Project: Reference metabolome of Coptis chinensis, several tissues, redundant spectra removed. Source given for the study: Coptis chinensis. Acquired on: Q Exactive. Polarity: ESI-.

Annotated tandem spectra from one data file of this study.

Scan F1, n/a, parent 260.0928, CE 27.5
m/z 260.0928 231 [precursor], 135.0450 25, 124.0403 1000 [C6H6NO2-], 94.0298 246 [C5H4NO-]
-> Ion C14H14NO4-, likely [M-H]- of C14H15NO4; structure open. Confidence 0.92.
Candidates for C14H15NO4 [M-H]-, with the chance of each: Cc1cc(O)cc(=O)n1CCc1ccc(O)c(O)c1: 15% | something else: 85%

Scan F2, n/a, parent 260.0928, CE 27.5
m/z 260.0928 1000 [precursor], 232.0979 391 [C13H14NO3-], 231.0544 18, 216.1024 54 [C13H14NO2-], 203.0585 29, 189.0919 19, 175.0277 19, 160.0402 32 [C9H6NO2-], 147.0326 652 [C8H5NO2-•], 133.0295 358 [C8H5O2-]
-> Ion C14H14NO4-, likely [M-H]- of C14H15NO4; structure open. Confidence 0.99.

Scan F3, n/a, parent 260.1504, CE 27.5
m/z 260.1505 1000 [precursor], 214.1443 19, 196.1349 21, 184.1346 67 [C10H18NO2-], 75.0087 872 [C2H3O3-], 72.9931 163 [C2HO3-]
-> Ion formula C12H22NO5-; adduct and structure open. Confidence 1.00.

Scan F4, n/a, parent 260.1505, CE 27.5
m/z 260.1505 1000 [precursor], 196.1353 32 [C11H18NO2-], 184.1345 64 [C10H18NO2-], 75.0087 764 [C2H3O3-], 72.9931 157 [C2HO3-]
-> Ion formula C12H22NO5-; adduct and structure open. Confidence 1.00.

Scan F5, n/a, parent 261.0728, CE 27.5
m/z 243.0625 537 [C9H11N2O6-], 225.0518 695 [C9H9N2O5-], 157.0618 77 [C6H9N2O3-], 145.0619 460 [C5H9N2O3-], 137.0724 129 [C7H9N2O-], 128.0353 493 [C5H6NO3-], 127.0512 226 [C5H7N2O2-], 116.0354 79 [C4H6NO3-], 96.0091 1000 [C4H2NO2-], 84.0454 201 [C4H6NO-]
-> Ion C9H13N2O7-, likely [M-H]- of C9H14N2O7; structure open. Likely class: Carboxylic acids and derivatives. Confidence 1.00.
Candidates for C9H14N2O7 [M-H]-, with the chance of each: NC(=O)CCC(NC(=O)CC(O)C(=O)O)C(=O)O (in silico): 9% | NC(=O)CCC(NC(=O)C(O)CC(=O)O)C(=O)O (in silico): 7% | something else: 84%

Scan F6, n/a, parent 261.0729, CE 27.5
m/z 261.0725 94 [precursor], 243.0621 478 [C9H11N2O6-], 225.0517 616 [C9H9N2O5-], 157.0617 159 [C6H9N2O3-], 145.0618 1000 [C5H9N2O3-], 137.0719 117 [C7H9N2O-], 128.0353 393 [C5H6NO3-], 127.0513 231 [C5H7N2O2-], 96.0091 783 [C4H2NO2-], 84.0454 174 [C4H6NO-]
-> Ion C9H13N2O7-, likely [M-H]- of C9H14N2O7; structure open. Confidence 1.00.
Candidates for C9H14N2O7 [M-H]-, with the chance of each: NC(=O)CCC(NC(=O)CC(O)C(=O)O)C(=O)O (in silico): 9% | NC(=O)CCC(NC(=O)C(O)CC(=O)O)C(=O)O (in silico): 7% | something else: 84%

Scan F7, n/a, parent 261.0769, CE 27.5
m/z 261.0763 551 [precursor], 217.0862 68, 187.0767 65 [C12H11O2-], 175.0871 38, 163.0402 251 [C9H7O3-], 158.0608 32, 132.0457 40, 121.0294 132 [C7H5O2-], 119.0502 1000 [C8H7O-], 85.0295 53 [C4H5O2-]
-> Ion C14H13O5-, likely [M-H]- of C14H14O5; structure open. Confidence 0.99.

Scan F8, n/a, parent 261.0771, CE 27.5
m/z 261.0758 514 [precursor], 201.1134 334, 175.0875 110, 163.0401 192 [C9H7O3-], 132.0456 127, 131.0376 100, 121.0295 120 [C7H5O2-], 119.0502 1000 [C8H7O-], 71.0138 113 [C3H3O2-], 59.0138 245 [C2H3O2-]
-> Ion C14H13O5-, likely [M-H]- of C14H14O5; structure open. Confidence 0.94.

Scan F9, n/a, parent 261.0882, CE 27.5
m/z 261.0883 1000 [precursor], 225.0522 131, 219.0775 257 [C11H11N2O3-], 175.0875 404 [C10H11N2O-], 158.0609 300 [C10H8NO-], 157.0774 242 [C10H9N2-], 145.0622 148 [C5H9N2O3-], 131.0375 252 [C8H5NO-•], 96.0092 220 [C4H2NO2-], 58.0299 226 [C2H4NO-]
-> Ion C13H13N2O4-, likely [M-H]- of C13H14N2O4; structure open. Confidence 0.94.
Candidates for C13H14N2O4 [M-H]-, with the chance of each: 2-acetamido-3-(2-oxo-1,3-dihydroindol-3-yl)propanoic acid, CC(=O)NC(CC1C(=O)Nc2ccccc21)C(=O)O: 10% | CC(=O)N1C(C(=O)O)CC2(O)c3ccccc3NC12: 9% | something else: 81%

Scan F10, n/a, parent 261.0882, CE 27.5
m/z 261.0888 1000 [precursor], 219.0778 341 [C11H11N2O3-], 201.1134 323, 175.0879 387 [C10H11N2O-], 158.0611 373 [C10H8NO-], 157.0771 283 [C10H9N2-], 132.0456 526 [C8H6NO-], 131.0375 334 [C8H5NO-•], 128.0354 260 [C5H6NO3-], 119.0503 167 [C8H7O-]
-> Ion formula C13H13N2O4-; adduct and structure open. Likely class: Carboxylic acids and derivatives. Confidence 1.00.

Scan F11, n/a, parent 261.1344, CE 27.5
m/z 261.1345 720 [precursor], 243.1240 206 [C12H19O5-], 225.1133 285 [C12H17O4-], 217.1442 63 [C11H21O4-], 207.1019 90 [C12H15O3-], 201.1134 1000 [C10H17O4-], 199.1342 140 [C11H19O3-], 119.0505 124 [C8H7O-], 71.0139 65 [C3H3O2-], 59.0138 219 [C2H3O2-]
-> Ion formula C12H21O6-; adduct and structure open. Confidence 1.00.

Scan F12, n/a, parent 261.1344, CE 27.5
m/z 261.1345 1000 [precursor], 243.1239 353 [C12H19O5-], 225.1135 46 [C12H17O4-], 197.1185 199 [C11H17O3-], 187.0976 301 [C9H15O4-], 181.1236 129 [C11H17O2-], 171.1026 364 [C9H15O3-], 125.0971 317 [C8H13O-], 114.0195 57, 74.0246 56
-> Ion formula C12H21O6-; adduct and structure open. Confidence 1.00.
